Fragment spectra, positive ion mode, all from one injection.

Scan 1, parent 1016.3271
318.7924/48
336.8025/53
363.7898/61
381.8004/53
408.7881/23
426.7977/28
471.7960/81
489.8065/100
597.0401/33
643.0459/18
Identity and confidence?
Not annotated. RT 7.1 min.

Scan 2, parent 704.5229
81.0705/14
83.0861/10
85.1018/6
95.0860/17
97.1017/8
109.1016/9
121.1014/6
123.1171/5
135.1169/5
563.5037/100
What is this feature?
[M+H]+ of PE 33:1, C38H74NO8P (rule-based lipid annotation). RT 7.1 min.
Peak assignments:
- 563.5037 C36H67O4+
- 135.1169 C10H15+
- 123.1171 C9H15+
- 121.1014 C9H13+
- 109.1016 C8H13+
- 97.1017 C7H13+
- 95.0860 C7H11+
- 85.1018 C6H13+
- 83.0861 C6H11+
- 81.0705 C6H9+

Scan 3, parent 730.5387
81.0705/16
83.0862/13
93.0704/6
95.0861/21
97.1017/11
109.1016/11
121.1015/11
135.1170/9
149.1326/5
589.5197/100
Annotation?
phosphatidylethanolamine; PE 35:2; C40H76NO8P; [M+H]+. Sum composition; the individual chains are not resolved. RT 7.1 min.
Peak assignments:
- 589.5197 C38H69O4+
- 149.1326 C11H17+
- 135.1170 C10H15+
- 121.1015 C9H13+
- 109.1016 C8H13+
- 97.1017 C7H13+
- 95.0861 C7H11+
- 93.0704 C7H9+
- 83.0862 C6H11+
- 81.0705 C6H9+

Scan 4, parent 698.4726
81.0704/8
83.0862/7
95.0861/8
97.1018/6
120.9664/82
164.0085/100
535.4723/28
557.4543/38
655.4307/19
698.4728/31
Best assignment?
Ion C36H70NNaO8P+, likely [M+Na]+ of C36H70NO8P; structure open. Likely class: Glycerophospholipids. Confidence 0.96. RT 7.1 min.
Peak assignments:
- 698.4728 precursor
- 655.4307 C34H65NaO8P+ (C2H5N lost)
- 557.4543 C34H62NaO4+
- 164.0085 C2H8NNaO4P+
- 97.1018 C7H13+
- 95.0861 C7H11+
- 83.0862 C6H11+
- 81.0704 C6H9+

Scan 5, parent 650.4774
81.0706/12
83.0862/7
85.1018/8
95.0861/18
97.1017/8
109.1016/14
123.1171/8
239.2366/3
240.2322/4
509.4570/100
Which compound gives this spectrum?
Level 3: PE 29:0 | C34H68NO8P | [M+H]+. Only the total of carbons and double bonds is known. RT 7.1 min.
Peak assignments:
- 509.4570 C32H61O4+
- 123.1171 C9H15+
- 109.1016 C8H13+
- 97.1017 C7H13+
- 95.0861 C7H11+
- 85.1018 C6H13+
- 83.0862 C6H11+
- 81.0706 C6H9+

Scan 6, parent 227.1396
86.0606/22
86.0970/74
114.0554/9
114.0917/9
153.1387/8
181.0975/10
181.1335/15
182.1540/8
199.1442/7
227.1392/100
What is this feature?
Ion C11H19N2O3+, likely [M+H]+ of C11H18N2O3; structure open. Likely class: Carboxylic acids and derivatives. Confidence 0.85. RT 7.2 min.
Possible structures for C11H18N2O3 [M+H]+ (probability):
- cyclo(L-Leu-L-4-Hyp), CC(C)CC1NC(=O)C2CC(O)CN2C1=O: 0.15
- CC(C)CC1NC(=O)C2C(O)CCN2C1=O: 0.11
- CCC(C)C1NC(=O)C2CC(O)CN2C1=O: 0.06
- CCC(C)C1NC(=O)C2C(O)CCN2C1=O: 0.04
- CC(C)CC1N=C(O)C2CCC(O)N2C1=O: 0.03
- other: 0.61
Peak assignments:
- 227.1392 precursor
- 199.1442 C10H19N2O2+ (CO lost)
- 181.1335 C10H17N2O+ (CH2O2 lost)
- 181.0975 C9H13N2O2+ (C2H6O lost)
- 153.1387 C9H17N2+ (C2H2O3 lost)
- 114.0917 C6H12NO+
- 114.0554 C5H8NO2+
- 86.0970 C5H12N+
- 86.0606 C4H8NO+

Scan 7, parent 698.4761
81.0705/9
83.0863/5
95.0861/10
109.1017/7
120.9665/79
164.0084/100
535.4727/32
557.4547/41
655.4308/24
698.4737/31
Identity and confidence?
Ion C36H70NNaO8P+, likely [M+Na]+ of C36H70NO8P; structure open. Likely class: Glycerophospholipids. Confidence 0.97. RT 7.2 min.
Peak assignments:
- 698.4737 precursor
- 655.4308 C34H65NaO8P+ (C2H5N lost)
- 557.4547 C34H62NaO4+
- 535.4727 C34H63O4+
- 164.0084 C2H8NNaO4P+
- 109.1017 C8H13+
- 95.0861 C7H11+
- 83.0863 C6H11+
- 81.0705 C6H9+

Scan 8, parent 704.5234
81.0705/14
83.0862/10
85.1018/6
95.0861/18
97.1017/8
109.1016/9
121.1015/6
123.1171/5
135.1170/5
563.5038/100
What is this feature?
Lipid: PE 33:1 (C38H74NO8P, [M+H]+). RT 7.2 min.
Peak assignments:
- 563.5038 C36H67O4+
- 135.1170 C10H15+
- 123.1171 C9H15+
- 121.1015 C9H13+
- 109.1016 C8H13+
- 97.1017 C7H13+
- 95.0861 C7H11+
- 85.1018 C6H13+
- 83.0862 C6H11+
- 81.0705 C6H9+

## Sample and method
Organism: Alteromonas
Instrument: Q Exactive
Extract: PPL SPE, not acidified
Method: native ESI with post-column iron addition
Medium: iron-free medium
Genotype: wild type
Study: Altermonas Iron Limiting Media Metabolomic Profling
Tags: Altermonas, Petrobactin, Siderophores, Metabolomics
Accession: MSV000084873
